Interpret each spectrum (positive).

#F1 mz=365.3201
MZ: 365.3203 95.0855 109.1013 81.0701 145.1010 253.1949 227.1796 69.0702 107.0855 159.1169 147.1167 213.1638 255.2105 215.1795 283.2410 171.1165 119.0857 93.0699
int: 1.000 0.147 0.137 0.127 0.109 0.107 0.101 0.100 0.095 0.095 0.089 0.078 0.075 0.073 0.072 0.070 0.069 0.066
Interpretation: Ion formula C27H41+; adduct and structure open. Likely class: Steroids and steroid derivatives. RT = 350 s.
Structure candidates for C27H44O2 [M+H-2H2O]+, most likely first: 0.09 CC(C)=CCCC(C)C1CCC2C3C(O)C=C4CC(O)CCC4(C)C3CCC12C; 0.04 cholesta-5,7-dien-3beta,25-diol, CC(CCCC(C)(C)O)C1CCC2C3=CC=C4CC(O)CCC4(C)C3CCC21C; 0.87 something else
Peak assignments: 69.0702 C5H9+; 81.0701 C6H9+; 93.0699 C7H9+; 95.0855 C7H11+; 107.0855 C8H11+; 109.1013 C8H13+; 119.0857 C9H11+; 145.1010 C11H13+; 147.1167 C11H15+; 159.1169 C12H15+; 171.1165 C13H15+; 213.1638 C16H21+; 215.1795 C16H23+; 227.1796 C17H23+; 253.1949 C19H25+; 255.2105 C19H27+; 283.2410 C21H31+; 365.3203 C27H41+ precursor

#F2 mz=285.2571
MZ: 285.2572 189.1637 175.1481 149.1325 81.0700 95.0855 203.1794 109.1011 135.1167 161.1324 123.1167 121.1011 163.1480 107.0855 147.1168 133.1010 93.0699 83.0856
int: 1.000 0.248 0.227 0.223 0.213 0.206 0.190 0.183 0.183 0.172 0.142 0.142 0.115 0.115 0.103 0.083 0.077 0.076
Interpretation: Ion formula C21H33+; adduct and structure open. Likely class: Steroids and steroid derivatives. RT = 353 s.
Structure candidates, most likely first: 0.46 pregnanediol, CC(O)C1CCC2C3CCC4CC(O)CCC4(C)C3CCC12C as [M+H-2H2O]+; 0.04 5alpha-pregnene-3beta-ol, C=CC1CCC2C3CCC4CC(O)CCC4(C)C3CCC12C as [M+H-H2O]+; 0.50 something else
Peak assignments: 81.0700 C6H9+; 83.0856 C6H11+; 93.0699 C7H9+; 95.0855 C7H11+; 107.0855 C8H11+; 109.1011 C8H13+; 121.1011 C9H13+; 123.1167 C9H15+; 133.1010 C10H13+; 135.1167 C10H15+; 147.1168 C11H15+; 149.1325 C11H17+; 161.1324 C12H17+; 163.1480 C12H19+; 175.1481 C13H19+; 189.1637 C14H21+; 203.1794 C15H23+; 285.2572 C21H33+ precursor

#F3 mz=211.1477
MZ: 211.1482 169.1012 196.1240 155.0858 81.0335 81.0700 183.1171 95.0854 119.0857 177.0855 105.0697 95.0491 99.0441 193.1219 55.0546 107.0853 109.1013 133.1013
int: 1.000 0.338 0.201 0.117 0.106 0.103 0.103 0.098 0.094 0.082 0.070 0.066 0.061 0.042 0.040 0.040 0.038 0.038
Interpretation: Ion formula C16H19+; adduct and structure open. RT = 346 s.
Peak assignments: 55.0546 C4H7+; 81.0700 C6H9+; 95.0854 C7H11+; 105.0697 C8H9+; 107.0853 C8H11+; 109.1013 C8H13+; 119.0857 C9H11+; 133.1013 C10H13+; 155.0858 C12H11+; 169.1012 C13H13+; 183.1171 C14H15+; 196.1240 C15H16+•; 211.1482 C16H19+ precursor

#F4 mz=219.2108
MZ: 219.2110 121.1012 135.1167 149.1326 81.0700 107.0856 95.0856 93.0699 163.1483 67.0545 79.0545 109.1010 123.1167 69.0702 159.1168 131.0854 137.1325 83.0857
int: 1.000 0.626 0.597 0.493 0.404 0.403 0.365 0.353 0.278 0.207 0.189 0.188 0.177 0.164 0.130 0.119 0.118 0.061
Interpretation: Ion formula C16H27+; adduct and structure open. RT = 367 s.
Peak assignments: 67.0545 C5H7+; 69.0702 C5H9+; 79.0545 C6H7+; 81.0700 C6H9+; 83.0857 C6H11+; 93.0699 C7H9+; 95.0856 C7H11+; 107.0856 C8H11+; 109.1010 C8H13+; 121.1012 C9H13+; 123.1167 C9H15+; 135.1167 C10H15+; 137.1325 C10H17+; 149.1326 C11H17+; 163.1483 C12H19+; 219.2110 C16H27+ precursor

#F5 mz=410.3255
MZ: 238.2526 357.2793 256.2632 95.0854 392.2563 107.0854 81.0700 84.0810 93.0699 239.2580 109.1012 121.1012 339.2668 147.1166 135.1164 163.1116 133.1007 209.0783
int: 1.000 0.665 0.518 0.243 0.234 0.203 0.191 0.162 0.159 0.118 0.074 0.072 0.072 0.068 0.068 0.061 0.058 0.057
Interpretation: Ion formula C24H44NO4+; adduct and structure open. Likely class: Steroids and steroid derivatives. RT = 345 s.
Peak assignments: 81.0700 C6H9+; 93.0699 C7H9+; 95.0854 C7H11+; 107.0854 C8H11+; 109.1012 C8H13+; 121.1012 C9H13+; 133.1007 C10H13+; 135.1164 C10H15+; 147.1166 C11H15+; 163.1116 C11H15O+; 238.2526 C16H32N+; 256.2632 C16H34NO+; 357.2793 C24H37O2+

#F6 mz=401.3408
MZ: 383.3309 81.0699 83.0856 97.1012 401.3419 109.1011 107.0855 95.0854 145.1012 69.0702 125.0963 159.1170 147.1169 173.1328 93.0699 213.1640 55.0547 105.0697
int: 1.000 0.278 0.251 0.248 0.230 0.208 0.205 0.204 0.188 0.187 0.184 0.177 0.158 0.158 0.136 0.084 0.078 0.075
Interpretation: Ion formula C27H45O2+; adduct and structure open. RT = 360 s.
Peak assignments: 55.0547 C4H7+; 69.0702 C5H9+; 81.0699 C6H9+; 83.0856 C6H11+; 93.0699 C7H9+; 95.0854 C7H11+; 97.1012 C7H13+; 105.0697 C8H9+; 107.0855 C8H11+; 109.1011 C8H13+; 125.0963 C8H13O+; 145.1012 C11H13+; 147.1169 C11H15+; 159.1170 C12H15+; 173.1328 C13H17+; 213.1640 C16H21+; 383.3309 C27H43O+; 401.3419 C27H45O2+ precursor

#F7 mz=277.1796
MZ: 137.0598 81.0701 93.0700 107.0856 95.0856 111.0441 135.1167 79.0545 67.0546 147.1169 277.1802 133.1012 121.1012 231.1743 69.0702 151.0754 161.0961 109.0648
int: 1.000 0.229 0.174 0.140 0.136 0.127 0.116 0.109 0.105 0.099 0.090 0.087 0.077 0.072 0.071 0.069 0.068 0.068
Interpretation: Ion formula C17H25O3+; adduct and structure open. RT = 367 s.
Peak assignments: 67.0546 C5H7+; 69.0702 C5H9+; 79.0545 C6H7+; 81.0701 C6H9+; 93.0700 C7H9+; 95.0856 C7H11+; 107.0856 C8H11+; 109.0648 C7H9O+; 111.0441 C6H7O2+; 121.1012 C9H13+; 133.1012 C10H13+; 135.1167 C10H15+; 137.0598 C8H9O2+; 147.1169 C11H15+; 151.0754 C9H11O2+; 161.0961 C11H13O+; 231.1743 C16H23O+; 277.1802 C17H25O3+ precursor

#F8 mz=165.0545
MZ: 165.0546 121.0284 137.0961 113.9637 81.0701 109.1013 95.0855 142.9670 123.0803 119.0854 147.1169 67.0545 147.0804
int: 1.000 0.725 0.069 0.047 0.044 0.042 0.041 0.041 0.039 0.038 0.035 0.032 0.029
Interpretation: Ion formula C9H9O3+; adduct and structure open. RT = 359 s.
Peak assignments: 67.0545 C5H7+; 81.0701 C6H9+; 121.0284 C7H5O2+; 165.0546 C9H9O3+ precursor

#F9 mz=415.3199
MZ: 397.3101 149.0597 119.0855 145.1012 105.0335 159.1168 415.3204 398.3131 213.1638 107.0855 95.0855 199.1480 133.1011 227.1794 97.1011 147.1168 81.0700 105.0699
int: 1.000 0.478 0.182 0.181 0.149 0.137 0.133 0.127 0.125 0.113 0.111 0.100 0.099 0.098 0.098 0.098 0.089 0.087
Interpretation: Ion formula C27H43O3+; adduct and structure open. Likely class: Steroids and steroid derivatives. RT = 350 s.
Peak assignments: 81.0700 C6H9+; 95.0855 C7H11+; 97.1011 C7H13+; 105.0335 C7H5O+; 105.0699 C8H9+; 107.0855 C8H11+; 119.0855 C9H11+; 133.1011 C10H13+; 145.1012 C11H13+; 147.1168 C11H15+; 149.0597 C9H9O2+; 159.1168 C12H15+; 199.1480 C15H19+; 213.1638 C16H21+; 227.1794 C17H23+; 397.3101 C27H41O2+; 415.3204 C27H43O3+ precursor

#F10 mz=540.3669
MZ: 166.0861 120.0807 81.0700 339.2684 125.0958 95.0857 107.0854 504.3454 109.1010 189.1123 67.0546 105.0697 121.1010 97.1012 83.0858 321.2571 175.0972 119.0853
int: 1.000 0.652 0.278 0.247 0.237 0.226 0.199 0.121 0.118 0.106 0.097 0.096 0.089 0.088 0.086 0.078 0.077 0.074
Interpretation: Ion C33H50NO5+, likely [M+H]+ of C33H49NO5; structure open. Likely class: Steroids and steroid derivatives. RT = 362 s.
Structure candidates for C33H49NO5 [M+H]+, most likely first: 0.07 Phenylalanine conjugated chenodeoxycholic acid, CC(CCC(=O)NC(Cc1ccccc1)C(=O)O)C1CCC2C3C(O)CC4CC(O)CCC4(C)C3CCC12C; 0.06 Phe-DCA, CC(CCC(=O)NC(Cc1ccccc1)C(=O)O)C1CCC2C3CCC4CC(O)CCC4(C)C3CC(O)C12C; 0.87 something else
Peak assignments: 67.0546 C5H7+; 81.0700 C6H9+; 83.0858 C6H11+; 95.0857 C7H11+; 97.1012 C7H13+; 105.0697 C8H9+; 107.0854 C8H11+; 109.1010 C8H13+; 119.0853 C9H11+; 120.0807 C8H10N+; 121.1010 C9H13+; 125.0958 C8H13O+; 166.0861 C9H12NO2+; 175.0972 C8H15O4+; 189.1123 C9H17O4+; 321.2571 C24H33+; 339.2684 C24H35O+; 504.3454 C33H46NO3+

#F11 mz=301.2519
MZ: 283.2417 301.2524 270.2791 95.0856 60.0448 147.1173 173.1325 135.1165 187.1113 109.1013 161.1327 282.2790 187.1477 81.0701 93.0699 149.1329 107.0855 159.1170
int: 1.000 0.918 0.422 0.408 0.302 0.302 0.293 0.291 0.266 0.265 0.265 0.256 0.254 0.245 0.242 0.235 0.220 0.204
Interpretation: Ion formula C21H33O+; adduct and structure open. Likely class: Steroids and steroid derivatives. RT = 371 s.
Peak assignments: 81.0701 C6H9+; 93.0699 C7H9+; 95.0856 C7H11+; 107.0855 C8H11+; 109.1013 C8H13+; 135.1165 C10H15+; 147.1173 C11H15+; 149.1329 C11H17+; 159.1170 C12H15+; 161.1327 C12H17+; 173.1325 C13H17+; 187.1113 C13H15O+; 187.1477 C14H19+; 283.2417 C21H31+; 301.2524 C21H33O+ precursor

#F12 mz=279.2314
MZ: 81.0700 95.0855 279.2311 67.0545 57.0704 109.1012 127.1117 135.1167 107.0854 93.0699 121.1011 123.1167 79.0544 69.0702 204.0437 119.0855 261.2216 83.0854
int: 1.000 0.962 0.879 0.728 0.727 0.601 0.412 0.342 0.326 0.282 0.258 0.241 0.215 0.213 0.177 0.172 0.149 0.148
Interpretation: Ion formula C18H31O2+; adduct and structure open. RT = 356 s.
Peak assignments: 57.0704 C4H9+; 67.0545 C5H7+; 69.0702 C5H9+; 79.0544 C6H7+; 81.0700 C6H9+; 83.0854 C6H11+; 93.0699 C7H9+; 95.0855 C7H11+; 107.0854 C8H11+; 109.1012 C8H13+; 119.0855 C9H11+; 121.1011 C9H13+; 123.1167 C9H15+; 127.1117 C8H15O+; 135.1167 C10H15+; 261.2216 C18H29O+; 279.2311 C18H31O2+ precursor

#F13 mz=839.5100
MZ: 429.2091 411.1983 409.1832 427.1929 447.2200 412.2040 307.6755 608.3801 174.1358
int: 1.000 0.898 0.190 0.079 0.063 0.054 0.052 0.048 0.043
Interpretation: Unassigned. RT = 345 s

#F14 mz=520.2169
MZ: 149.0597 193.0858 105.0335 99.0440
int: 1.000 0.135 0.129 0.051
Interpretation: Ion C26H34NO10+, likely [M+NH4]+ of C26H30O10; structure open. Likely class: Benzene and substituted derivatives. RT = 358 s.
Structure candidates for C26H30O10 [M+NH4]+, most likely first: 0.23 O=C(CCC(=O)OCCOCCOC(=O)c1ccccc1)OCCOCCOC(=O)c1ccccc1 (in silico); 0.77 something else
Peak assignments: 99.0440 C5H7O2+; 105.0335 C7H5O+; 149.0597 C9H9O2+; 193.0858 C11H13O3+

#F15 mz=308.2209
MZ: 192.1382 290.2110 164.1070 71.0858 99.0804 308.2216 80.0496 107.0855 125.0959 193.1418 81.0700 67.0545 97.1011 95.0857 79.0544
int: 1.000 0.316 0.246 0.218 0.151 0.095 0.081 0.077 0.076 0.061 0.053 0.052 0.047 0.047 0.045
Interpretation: Ion formula C18H30NO3+; adduct and structure open. RT = 365 s.
Peak assignments: 67.0545 C5H7+; 71.0858 C5H11+; 79.0544 C6H7+; 80.0496 C5H6N+; 81.0700 C6H9+; 95.0857 C7H11+; 97.1011 C7H13+; 99.0804 C6H11O+; 107.0855 C8H11+; 125.0959 C8H13O+; 164.1070 C10H14NO+; 192.1382 C12H18NO+; 290.2110 C18H28NO2+; 308.2216 C18H30NO3+ precursor

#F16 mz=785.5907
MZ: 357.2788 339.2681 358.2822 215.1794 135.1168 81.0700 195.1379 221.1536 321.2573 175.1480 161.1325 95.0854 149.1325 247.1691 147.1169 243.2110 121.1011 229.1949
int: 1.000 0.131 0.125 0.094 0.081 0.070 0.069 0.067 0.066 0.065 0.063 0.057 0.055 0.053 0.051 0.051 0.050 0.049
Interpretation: Ion formula C48H81O8+; adduct and structure open. Likely class: Steroids and steroid derivatives. RT = 344 s.
Structure candidates for C24H40O4 [2M+H]+, most likely first: 0.30 Deoxycholic acid, CC(CCC(=O)O)C1CCC2C3CCC4CC(O)CCC4(C)C3CC(O)C12C; 0.13 ChenoDeoxyCholic acid, CC(CCC(=O)O)C1CCC2C3C(O)CC4CC(O)CCC4(C)C3CCC12C; 0.05 Hyodeoxycholic acid, CC(CCC(=O)O)C1CCC2C3CC(O)C4CC(O)CCC4(C)C3CCC12C; 0.04 CC(CCC(=O)O)C1CCC2C3CCC4CC(O)CCC4(C)C3C(O)CC12C; 0.03 1beta,3alpha-Dihydroxy-5beta-cholan-24-oic Acid, CC(CCC(=O)O)C1CCC2C3CCC4CC(O)CC(O)C4(C)C3CCC12C; 0.45 something else
Peak assignments: 81.0700 C6H9+; 95.0854 C7H11+; 121.1011 C9H13+; 135.1168 C10H15+; 147.1169 C11H15+; 149.1325 C11H17+; 161.1325 C12H17+; 175.1480 C13H19+; 195.1379 C12H19O2+; 215.1794 C16H23+; 221.1536 C14H21O2+; 229.1949 C17H25+; 243.2110 C18H27+; 247.1691 C16H23O2+; 321.2573 C24H33+; 339.2681 C24H35O+; 357.2788 C24H37O2+

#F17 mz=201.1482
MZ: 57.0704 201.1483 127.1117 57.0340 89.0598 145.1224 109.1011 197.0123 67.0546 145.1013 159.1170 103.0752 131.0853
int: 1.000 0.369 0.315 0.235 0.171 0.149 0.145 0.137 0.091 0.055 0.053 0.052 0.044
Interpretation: Ion formula C11H21O3+; adduct and structure open. RT = 352 s.
Peak assignments: 57.0340 C3H5O+; 57.0704 C4H9+; 67.0546 C5H7+; 103.0752 C5H11O2+; 109.1011 C8H13+; 127.1117 C8H15O+; 131.0853 C10H11+; 145.1224 C8H17O2+; 201.1483 C11H21O3+ precursor

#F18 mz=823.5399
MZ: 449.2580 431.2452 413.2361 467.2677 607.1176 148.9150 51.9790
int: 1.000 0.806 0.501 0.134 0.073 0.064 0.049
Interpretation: No confident match or formula. RT = 346 s

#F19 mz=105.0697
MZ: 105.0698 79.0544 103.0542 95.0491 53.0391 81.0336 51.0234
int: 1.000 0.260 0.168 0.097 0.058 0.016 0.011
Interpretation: Ion formula C8H9+; adduct and structure open. RT = 345 s.
Peak assignments: 51.0234 C4H3+; 53.0391 C4H5+; 79.0544 C6H7+; 105.0698 C8H9+ precursor

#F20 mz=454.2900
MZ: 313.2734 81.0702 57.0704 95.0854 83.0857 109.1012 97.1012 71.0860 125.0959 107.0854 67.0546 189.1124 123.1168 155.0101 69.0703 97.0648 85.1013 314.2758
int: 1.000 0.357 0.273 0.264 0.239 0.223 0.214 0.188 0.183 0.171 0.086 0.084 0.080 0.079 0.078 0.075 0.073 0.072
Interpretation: Ion formula C21H45NO7P+; adduct and structure open. Likely class: Glycerophospholipids. RT = 363 s.
Peak assignments: 57.0704 C4H9+; 67.0546 C5H7+; 69.0703 C5H9+; 71.0860 C5H11+; 81.0702 C6H9+; 83.0857 C6H11+; 85.1013 C6H13+; 95.0854 C7H11+; 97.0648 C6H9O+; 97.1012 C7H13+; 107.0854 C8H11+; 109.1012 C8H13+; 123.1168 C9H15+; 125.0959 C8H13O+; 155.0101 C3H8O5P+; 189.1124 C9H17O4+; 313.2734 C19H37O3+

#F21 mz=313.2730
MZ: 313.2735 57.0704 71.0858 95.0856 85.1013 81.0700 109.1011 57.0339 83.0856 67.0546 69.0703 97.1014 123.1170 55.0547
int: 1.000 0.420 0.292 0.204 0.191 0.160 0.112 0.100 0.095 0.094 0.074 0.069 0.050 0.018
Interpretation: Ion formula C19H37O3+; adduct and structure open. RT = 368 s.
Peak assignments: 55.0547 C4H7+; 57.0339 C3H5O+; 57.0704 C4H9+; 67.0546 C5H7+; 69.0703 C5H9+; 71.0858 C5H11+; 81.0700 C6H9+; 83.0856 C6H11+; 85.1013 C6H13+; 95.0856 C7H11+; 97.1014 C7H13+; 109.1011 C8H13+; 123.1170 C9H15+; 313.2735 C19H37O3+ precursor

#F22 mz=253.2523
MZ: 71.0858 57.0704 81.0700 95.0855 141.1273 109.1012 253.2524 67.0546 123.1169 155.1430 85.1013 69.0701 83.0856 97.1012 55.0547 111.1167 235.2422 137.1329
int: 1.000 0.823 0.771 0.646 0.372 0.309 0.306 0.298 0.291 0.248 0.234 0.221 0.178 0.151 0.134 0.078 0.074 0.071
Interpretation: Ion formula C17H33O+; adduct and structure open. RT = 358 s.
Peak assignments: 55.0547 C4H7+; 57.0704 C4H9+; 67.0546 C5H7+; 69.0701 C5H9+; 71.0858 C5H11+; 81.0700 C6H9+; 83.0856 C6H11+; 85.1013 C6H13+; 95.0855 C7H11+; 97.1012 C7H13+; 109.1012 C8H13+; 111.1167 C8H15+; 123.1169 C9H15+; 137.1329 C10H17+; 141.1273 C9H17O+; 155.1430 C10H19O+; 235.2422 C17H31+; 253.2524 C17H33O+ precursor

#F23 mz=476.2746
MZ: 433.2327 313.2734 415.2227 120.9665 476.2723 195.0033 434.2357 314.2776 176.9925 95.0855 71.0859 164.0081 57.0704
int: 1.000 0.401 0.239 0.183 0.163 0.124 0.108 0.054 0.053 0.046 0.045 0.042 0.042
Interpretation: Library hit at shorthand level: LPE 16:0 | C21H44NO7P | [M+Na]+. RT = 369 s.
Peak assignments: 57.0704 C4H9+; 71.0859 C5H11+; 95.0855 C7H11+; 164.0081 C2H8NNaO4P+; 176.9925 C3H7NaO5P+; 195.0033 C3H9NaO6P+; 313.2734 C19H37O3+; 415.2227 C19H37NaO6P+; 433.2327 C19H39NaO7P+; 476.2723 C21H44NNaO7P+ precursor

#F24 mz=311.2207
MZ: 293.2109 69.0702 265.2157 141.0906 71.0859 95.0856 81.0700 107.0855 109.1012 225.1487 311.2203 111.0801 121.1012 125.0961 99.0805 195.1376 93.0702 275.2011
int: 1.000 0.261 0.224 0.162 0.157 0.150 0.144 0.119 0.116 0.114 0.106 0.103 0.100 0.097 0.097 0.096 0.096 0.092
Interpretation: Ion formula C18H31O4+; adduct and structure open. RT = 352 s.
Peak assignments: 69.0702 C5H9+; 71.0859 C5H11+; 81.0700 C6H9+; 93.0702 C7H9+; 95.0856 C7H11+; 99.0805 C6H11O+; 107.0855 C8H11+; 109.1012 C8H13+; 111.0801 C7H11O+; 121.1012 C9H13+; 125.0961 C8H13O+; 141.0906 C8H13O2+; 195.1376 C12H19O2+; 225.1487 C13H21O3+; 265.2157 C17H29O2+; 275.2011 C18H27O2+; 293.2109 C18H29O3+; 311.2203 C18H31O4+ precursor

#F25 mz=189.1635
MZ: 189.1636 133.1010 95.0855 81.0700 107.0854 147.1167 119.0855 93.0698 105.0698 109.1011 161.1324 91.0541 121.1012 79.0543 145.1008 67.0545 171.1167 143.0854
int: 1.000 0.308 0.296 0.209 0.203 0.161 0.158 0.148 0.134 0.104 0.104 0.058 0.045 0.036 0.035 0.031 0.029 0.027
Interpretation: Ion formula C14H21+; adduct and structure open. RT = 343 s.
Peak assignments: 67.0545 C5H7+; 79.0543 C6H7+; 81.0700 C6H9+; 91.0541 C7H7+; 93.0698 C7H9+; 95.0855 C7H11+; 105.0698 C8H9+; 107.0854 C8H11+; 109.1011 C8H13+; 119.0855 C9H11+; 121.1012 C9H13+; 133.1010 C10H13+; 145.1008 C11H13+; 147.1167 C11H15+; 161.1324 C12H17+; 189.1636 C14H21+ precursor

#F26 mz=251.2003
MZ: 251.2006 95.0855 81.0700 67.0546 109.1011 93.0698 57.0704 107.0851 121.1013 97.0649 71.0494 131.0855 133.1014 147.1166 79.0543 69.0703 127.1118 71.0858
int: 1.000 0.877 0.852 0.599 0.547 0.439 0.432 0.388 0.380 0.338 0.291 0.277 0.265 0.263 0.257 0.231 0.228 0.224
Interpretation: Ion formula C16H27O2+; adduct and structure open. RT = 363 s.
Peak assignments: 57.0704 C4H9+; 67.0546 C5H7+; 69.0703 C5H9+; 71.0494 C4H7O+; 71.0858 C5H11+; 79.0543 C6H7+; 81.0700 C6H9+; 93.0698 C7H9+; 95.0855 C7H11+; 97.0649 C6H9O+; 107.0851 C8H11+; 109.1011 C8H13+; 121.1013 C9H13+; 127.1118 C8H15O+; 131.0855 C10H11+; 133.1014 C10H13+; 147.1166 C11H15+; 251.2006 C16H27O2+ precursor

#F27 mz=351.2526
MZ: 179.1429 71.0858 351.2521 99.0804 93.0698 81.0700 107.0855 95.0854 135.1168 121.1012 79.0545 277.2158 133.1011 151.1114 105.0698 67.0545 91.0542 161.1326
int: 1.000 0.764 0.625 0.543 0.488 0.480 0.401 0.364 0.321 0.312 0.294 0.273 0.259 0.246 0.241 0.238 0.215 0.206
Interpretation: Ion formula C21H35O4+; adduct and structure open. RT = 362 s.
Peak assignments: 67.0545 C5H7+; 71.0858 C5H11+; 79.0545 C6H7+; 81.0700 C6H9+; 91.0542 C7H7+; 93.0698 C7H9+; 95.0854 C7H11+; 99.0804 C6H11O+; 105.0698 C8H9+; 107.0855 C8H11+; 121.1012 C9H13+; 133.1011 C10H13+; 135.1168 C10H15+; 151.1114 C10H15O+; 161.1326 C12H17+; 179.1429 C12H19O+; 277.2158 C18H29O2+; 351.2521 C21H35O4+ precursor

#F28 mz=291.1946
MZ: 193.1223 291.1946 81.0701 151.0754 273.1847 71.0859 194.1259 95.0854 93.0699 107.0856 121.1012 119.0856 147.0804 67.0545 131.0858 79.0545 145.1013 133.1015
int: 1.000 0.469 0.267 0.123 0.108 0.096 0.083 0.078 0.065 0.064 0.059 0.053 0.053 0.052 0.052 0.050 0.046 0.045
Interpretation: Ion formula C18H27O3+; adduct and structure open. RT = 370 s.
Peak assignments: 67.0545 C5H7+; 71.0859 C5H11+; 79.0545 C6H7+; 81.0701 C6H9+; 93.0699 C7H9+; 95.0854 C7H11+; 107.0856 C8H11+; 119.0856 C9H11+; 121.1012 C9H13+; 131.0858 C10H11+; 133.1015 C10H13+; 145.1013 C11H13+; 147.0804 C10H11O+; 151.0754 C9H11O2+; 193.1223 C12H17O2+; 273.1847 C18H25O2+; 291.1946 C18H27O3+ precursor

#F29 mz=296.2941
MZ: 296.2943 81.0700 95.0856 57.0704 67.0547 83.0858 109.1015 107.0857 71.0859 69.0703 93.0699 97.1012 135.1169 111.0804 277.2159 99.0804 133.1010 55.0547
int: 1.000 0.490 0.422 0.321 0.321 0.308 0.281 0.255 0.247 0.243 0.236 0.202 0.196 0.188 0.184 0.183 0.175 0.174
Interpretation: Ion formula C19H38NO+; adduct and structure open. RT = 370 s.
Peak assignments: 55.0547 C4H7+; 57.0704 C4H9+; 67.0547 C5H7+; 69.0703 C5H9+; 71.0859 C5H11+; 81.0700 C6H9+; 83.0858 C6H11+; 93.0699 C7H9+; 95.0856 C7H11+; 97.1012 C7H13+; 99.0804 C6H11O+; 107.0857 C8H11+; 109.1015 C8H13+; 111.0804 C7H11O+; 133.1010 C10H13+; 135.1169 C10H15+; 296.2943 C19H38NO+ precursor

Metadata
Source: Homo sapiens
MS platform: Q Exactive
Treatment: sleep restriction/sleep loss
Method: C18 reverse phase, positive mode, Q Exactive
Extract: ethanol-water (9:1)
Time: visit 1
Material: stool
Title: ONR Primary - Stool
Tags: metabolomics, GNPS, Humans, Sleep
